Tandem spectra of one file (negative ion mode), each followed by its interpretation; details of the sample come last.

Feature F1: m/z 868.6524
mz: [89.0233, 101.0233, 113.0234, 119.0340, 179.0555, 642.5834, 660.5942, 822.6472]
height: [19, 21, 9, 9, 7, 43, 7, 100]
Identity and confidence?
Ion formula C49H90NO11-; adduct and structure open. Class: Sphingolipids. It comes off at 663 s. Energy setting: 25.
Fragment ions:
- 113.0234 C5H5O3-
- 119.0340 C4H7O4-
- 179.0555 C6H11O6-
- 642.5834 C42H76NO3-
- 660.5942 C42H78NO4-
- 822.6472 C48H88NO9- loss of CH2O2

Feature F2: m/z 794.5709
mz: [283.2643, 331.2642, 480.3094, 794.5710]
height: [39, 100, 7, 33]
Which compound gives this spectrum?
[M-H]- of PE 18:0_22:4, C45H82NO8P (rule-based lipid annotation). Chain lengths come from the fragments; sn-positions and double-bond positions are open. It comes off at 658 s. Energy setting: 25.
Fragment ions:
- 283.2643 C18H35O2-
- 331.2642 C22H35O2-
- 480.3094 C23H47NO7P-
- 794.5710 precursor

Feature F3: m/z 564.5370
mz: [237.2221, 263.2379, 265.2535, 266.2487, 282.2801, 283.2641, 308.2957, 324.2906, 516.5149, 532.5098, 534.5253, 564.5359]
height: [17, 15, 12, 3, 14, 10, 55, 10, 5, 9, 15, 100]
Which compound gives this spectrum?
[M-H]- of Cer 36:1;O2, C36H71NO3; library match, given at the level the spectrum supports. Sum composition; the individual chains are not resolved. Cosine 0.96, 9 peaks. It comes off at 666 s. Energy setting: 25.
Fragment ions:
- 237.2221 C16H29O-
- 263.2379 C18H31O-
- 265.2535 C18H33O-
- 282.2801 C18H36NO-
- 283.2641 C18H35O2-
- 308.2957 C20H38NO-
- 324.2906 C20H38NO2-
- 532.5098 C35H66NO2- loss of CH4O
- 534.5253 C35H68NO2- loss of CH2O
- 564.5359 precursor

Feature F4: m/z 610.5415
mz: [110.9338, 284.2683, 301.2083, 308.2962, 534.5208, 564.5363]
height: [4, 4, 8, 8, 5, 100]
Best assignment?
Ion formula C37H72NO5-; adduct and structure open. It comes off at 668 s. Energy setting: 25.
Fragment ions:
- 308.2962 C20H38NO-
- 564.5363 C36H70NO3- loss of CH2O2

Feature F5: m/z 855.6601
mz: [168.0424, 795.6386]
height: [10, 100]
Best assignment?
C48H92N2O8P-; most likely C47H91N2O6P as [M+HCOO]-. No structure assigned. Class: Sphingolipids. It comes off at 659 s. Energy setting: 25.
Fragment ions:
- 168.0424 C4H11NO4P-
- 795.6386 C46H88N2O6P- loss of C2H4O2

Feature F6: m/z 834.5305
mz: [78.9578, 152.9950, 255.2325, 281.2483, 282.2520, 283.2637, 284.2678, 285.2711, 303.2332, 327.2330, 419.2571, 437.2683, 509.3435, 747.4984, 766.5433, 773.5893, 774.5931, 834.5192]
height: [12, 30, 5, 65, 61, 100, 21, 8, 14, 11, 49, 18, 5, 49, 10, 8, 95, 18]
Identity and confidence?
C46H77NO10P-; most likely C46H78NO10P as [M-H]-. No structure assigned. Class: Glycerophospholipids. It comes off at 663 s. Energy setting: 25.
Fragment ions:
- 152.9950 C3H6O5P-
- 255.2325 C16H31O2-
- 281.2483 C18H33O2-
- 283.2637 C18H35O2-
- 303.2332 C20H31O2-
- 327.2330 C22H31O2-
- 419.2571 C21H40O6P-
- 437.2683 C28H37O4-
- 834.5192 precursor

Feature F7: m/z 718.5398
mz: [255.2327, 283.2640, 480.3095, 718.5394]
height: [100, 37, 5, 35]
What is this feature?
Level 3: PE 16:0_18:0 | C39H78NO8P | [M-H]-. Branching and the place of the chain on the backbone are not determined. It comes off at 665 s. Energy setting: 25.
Fragment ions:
- 255.2327 C16H31O2-
- 283.2640 C18H35O2-
- 480.3095 C23H47NO7P-
- 718.5394 precursor

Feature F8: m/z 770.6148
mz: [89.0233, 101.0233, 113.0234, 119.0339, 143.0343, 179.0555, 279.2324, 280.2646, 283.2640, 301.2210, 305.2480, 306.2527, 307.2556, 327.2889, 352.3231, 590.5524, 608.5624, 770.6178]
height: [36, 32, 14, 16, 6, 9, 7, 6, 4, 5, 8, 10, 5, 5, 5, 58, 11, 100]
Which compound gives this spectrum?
C44H84NO9-; most likely C44H85NO9 as [M-H]-. No structure assigned. It comes off at 657 s. Energy setting: 25.
Fragment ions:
- 113.0234 C5H5O3-
- 119.0339 C4H7O4-
- 143.0343 C6H7O4-
- 179.0555 C6H11O6-
- 279.2324 C18H31O2-
- 280.2646 C18H34NO-
- 283.2640 C18H35O2-
- 305.2480 C20H33O2-
- 590.5524 C38H72NO3-
- 608.5624 C38H74NO4-
- 770.6178 precursor

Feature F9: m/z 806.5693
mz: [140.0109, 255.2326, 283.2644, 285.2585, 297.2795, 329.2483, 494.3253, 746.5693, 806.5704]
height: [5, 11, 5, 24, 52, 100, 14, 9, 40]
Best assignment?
[M-H]- of PE 19:0_22:5, C46H82NO8P (rule-based lipid annotation). Double-bond positions are not determined. It comes off at 668 s. Energy setting: 25.
Fragment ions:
- 140.0109 C2H7NO4P-
- 255.2326 C16H31O2-
- 283.2644 C18H35O2-
- 285.2585 C21H33-
- 297.2795 C19H37O2-
- 329.2483 C22H33O2-
- 494.3253 C24H49NO7P-
- 806.5704 precursor

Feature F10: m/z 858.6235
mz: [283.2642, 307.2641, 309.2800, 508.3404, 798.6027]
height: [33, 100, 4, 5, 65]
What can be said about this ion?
[M+HCOO]- of PC 18:0_20:2, C46H88NO8P (rule-based lipid annotation). Double-bond positions are not determined. It comes off at 662 s. Energy setting: 25.
Fragment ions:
- 283.2642 C18H35O2-
- 307.2641 C20H35O2-
- 309.2800 C20H37O2-
- 508.3404 C25H51NO7P-
- 798.6027 C45H85NO8P- loss of C2H4O2

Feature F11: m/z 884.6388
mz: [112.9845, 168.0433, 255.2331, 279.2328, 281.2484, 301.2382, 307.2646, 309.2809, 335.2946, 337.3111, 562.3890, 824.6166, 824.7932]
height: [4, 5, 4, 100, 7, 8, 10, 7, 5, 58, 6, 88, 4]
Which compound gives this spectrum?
Lipid: PC 18:2_22:1 (C48H90NO8P, [M+HCOO]-). Chain lengths come from the fragments; sn-positions and double-bond positions are open. It comes off at 667 s. Energy setting: 25.
Fragment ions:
- 168.0433 C4H11NO4P-
- 255.2331 C16H31O2-
- 279.2328 C18H31O2-
- 281.2484 C18H33O2-
- 301.2382 C17H33O4-
- 307.2646 C20H35O2-
- 335.2946 C22H39O2-
- 337.3111 C22H41O2-
- 824.6166 C47H87NO8P- loss of C2H4O2

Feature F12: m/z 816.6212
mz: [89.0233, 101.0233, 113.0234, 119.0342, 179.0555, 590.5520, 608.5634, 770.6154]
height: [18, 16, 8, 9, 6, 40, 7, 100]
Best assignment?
Ion formula C45H86NO11-; adduct and structure open. It comes off at 659 s. Energy setting: 25.
Fragment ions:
- 101.0233 C4H5O3-
- 113.0234 C5H5O3-
- 119.0342 C4H7O4-
- 179.0555 C6H11O6-
- 590.5520 C38H72NO3-
- 608.5634 C38H74NO4-
- 770.6154 C44H84NO9- loss of CH2O2

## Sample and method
Organism: Mus musculus
Instrument: Thermo Q Exactive Plus Orbitrap
Sample metadata: genotype: wild type; treatment: 24 h fasting then N-acetylcysteine; time: 3 h NAC; material: liver; method: negative mode, reversed phase C18; chromatography: Reversed phase; ACQUITY UPLC CSH C18 (100 x 2.1mm,1.7um)
Dataset: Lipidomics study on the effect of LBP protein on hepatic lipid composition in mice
